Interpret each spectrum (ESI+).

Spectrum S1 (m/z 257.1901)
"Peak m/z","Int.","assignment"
"257.190","1000","C18H25O+ precursor"
"173.132","565","C13H17+ (loss of C5H8O)"
"133.101","375","C10H13+"
"157.101","304","C12H13+"
"159.117","301","C12H15+ (loss of C6H10O)"
"199.148","263","C15H19+ (loss of C3H6O)"
"131.086","251","C10H11+"
"145.101","242","C11H13+"
"109.065","236","C7H9O+"
"109.101","222","C8H13+"
"119.086","197","C9H11+"
"135.080","197","C9H11O+"
"121.101","179",""
"111.080","155","C7H11O+"
Identity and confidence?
Composition C18H25O+; not identified further. Class: Prenol lipids. Estimated probability 1.00. RT = 10.9 min

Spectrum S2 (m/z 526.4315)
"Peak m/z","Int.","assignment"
"89.060","1000",""
"133.086","737",""
"85.101","283","C6H13+"
"509.405","237","C27H57O8+ (loss of NH3)"
"327.201","215","C14H31O8+"
"177.112","211",""
"315.289","50",""
"117.091","48","C6H13O2+"
"221.138","41",""
Identity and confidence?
C27H60NO8+; most likely C27H56O8 as [M+NH4]+. No structure assigned. Class: Organooxygen compounds. Estimated probability 0.95. RT = 10.8 min.
Chance of each structure for C27H56O8 [M+NH4]+: CCCCCCCCCCCCCOCCOCCOCCOCCOCCOCCOCCO, p=0.19; CCCCCCCCCCCC(C)OCCOCCOCCOCCOCCOCCOCCO (in silico), p=0.10; not listed, p=0.71

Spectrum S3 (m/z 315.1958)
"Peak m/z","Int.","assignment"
"315.195","1000","C20H27O3+ precursor"
"127.039","955","C6H7O3+"
"93.070","692","C7H9+"
"107.086","564","C8H11+"
"173.133","528","C13H17+"
"145.101","515","C11H13+"
"283.206","487",""
"121.101","461",""
"95.086","451","C7H11+"
"105.070","430","C8H9+"
"119.086","425","C9H11+"
"133.101","409","C10H13+"
"81.070","409","C6H9+"
"147.117","388","C11H15+"
Annotation?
Composition C20H27O3+; not identified further. Estimated probability 1.00. RT = 10.8 min

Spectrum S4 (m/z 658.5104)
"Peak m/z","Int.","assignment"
"89.060","1000","C4H9O2+"
"133.086","685","C6H13O3+"
"85.101","271","C6H13+"
"177.112","228","C8H17O4+"
"87.044","94","C4H7O2+"
"117.091","83","C6H13O2+"
"641.483","62","C33H69O11+ (loss of NH3)"
"111.117","45","C8H15+"
"221.138","44","C10H21O5+"
"97.101","43","C7H13+"
"459.279","43",""
Best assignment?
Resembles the [M+NH4]+ spectrum of Polidocanol (CCCCCCCCCCCCOCCOCCOCCOCCOCCOCCOCCOCCOCCO, m/z 600.4681); the precursor differs by +C3H6O. 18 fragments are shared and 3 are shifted. So [M+NH4]+ of C33H68O11. The formula is firmer than the structure. RT = 10.8 min

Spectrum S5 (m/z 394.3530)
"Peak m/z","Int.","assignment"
"89.060","1000",""
"195.123","907","C8H19O5+"
"377.326","716","C21H45O5+ (loss of NH3)"
"133.086","549",""
"85.101","542","C6H13+"
"87.044","168","C4H7O2+"
"177.112","141",""
"103.039","115","C4H7O3+"
"163.097","92","C7H15O4+"
"107.070","86","C4H11O3+"
"151.097","84","C6H15O4+"
"85.065","73","C5H9O+"
"113.096","68","C7H13O+"
"147.102","51","C7H15O3+"
Which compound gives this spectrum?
C21H48NO5+; most likely C21H44O5 as [M+NH4]+. No structure assigned. Class: Organooxygen compounds. Estimated probability 0.99. RT = 10.8 min.
Chance of each structure for C21H44O5 [M+NH4]+: 2-[2-[2-(2-tridecoxyethoxy)ethoxy]ethoxy]ethanol, CCCCCCCCCCCCCOCCOCCOCCOCCO, p=0.39; 2-[2-[2-[2-(11-methyldodecoxy)ethoxy]ethoxy]ethoxy]ethanol, CC(C)CCCCCCCCCCOCCOCCOCCOCCO, p=0.11; CCCCCCCCCC(C)CCOCCOCCOCCOCCO (in silico), p=0.03; not listed, p=0.47

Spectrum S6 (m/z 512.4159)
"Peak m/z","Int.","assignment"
"89.060","1000","C4H9O2+"
"133.086","765","C6H13O3+"
"327.201","413","C14H31O8+"
"177.112","210","C8H17O4+"
"283.175","42","C12H27O7+"
Identity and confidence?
C26H58NO8+; most likely C26H54O8 as [M+NH4]+. No structure assigned. Class: Organooxygen compounds. Estimated probability 0.95. RT = 10.8 min.
Chance of each structure for C26H54O8 [M+NH4]+: Dodecylheptaglycol, CCCCCCCCCCCCOCCOCCOCCOCCOCCOCCOCCO, p=0.30; CCCCCCCCCCC(C)OCCOCCOCCOCCOCCOCCOCCO (in silico), p=0.05; not listed, p=0.65

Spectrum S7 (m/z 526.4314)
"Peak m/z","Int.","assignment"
"89.060","1000",""
"133.086","741",""
"327.201","257","C14H31O8+"
"177.112","208",""
"85.101","174","C6H13+"
"509.405","93","C27H57O8+ (loss of NH3)"
"239.149","41","C10H23O6+"
"283.175","40","C12H27O7+"
Identity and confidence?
C27H60NO8+; most likely C27H56O8 as [M+NH4]+. No structure assigned. Class: Organooxygen compounds. Estimated probability 0.98. RT = 11.0 min.
Chance of each structure for C27H56O8 [M+NH4]+: CCCCCCCCCCCCCOCCOCCOCCOCCOCCOCCOCCO, p=0.19; CCCCCCCCCCCC(C)OCCOCCOCCOCCOCCOCCOCCO (in silico), p=0.10; not listed, p=0.71

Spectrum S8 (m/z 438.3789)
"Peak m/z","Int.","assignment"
"89.060","1000",""
"133.086","783",""
"239.149","658","C10H23O6+"
"85.101","265","C6H13+"
"421.352","237","C23H49O6+ (loss of NH3)"
"177.112","146",""
"151.097","69","C6H15O4+"
"195.123","52","C8H19O5+"
Identity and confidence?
C23H52NO6+; most likely C23H48O6 as [M+NH4]+. No structure assigned. Class: Organooxygen compounds. Estimated probability 0.99. RT = 10.9 min.
Chance of each structure for C23H48O6 [M+NH4]+: 2-[2-[2-[2-(2-tridecoxyethoxy)ethoxy]ethoxy]ethoxy]ethanol, CCCCCCCCCCCCCOCCOCCOCCOCCOCCO, p=0.30; not listed, p=0.70

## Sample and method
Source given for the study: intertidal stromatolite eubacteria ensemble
MS platform: Q Exactive
Method: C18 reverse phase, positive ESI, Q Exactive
Setting: stromatolite barrage pool
Site: S10
Extract: methanol (100%)
Material: pool water (dissolved organic matter)
Study: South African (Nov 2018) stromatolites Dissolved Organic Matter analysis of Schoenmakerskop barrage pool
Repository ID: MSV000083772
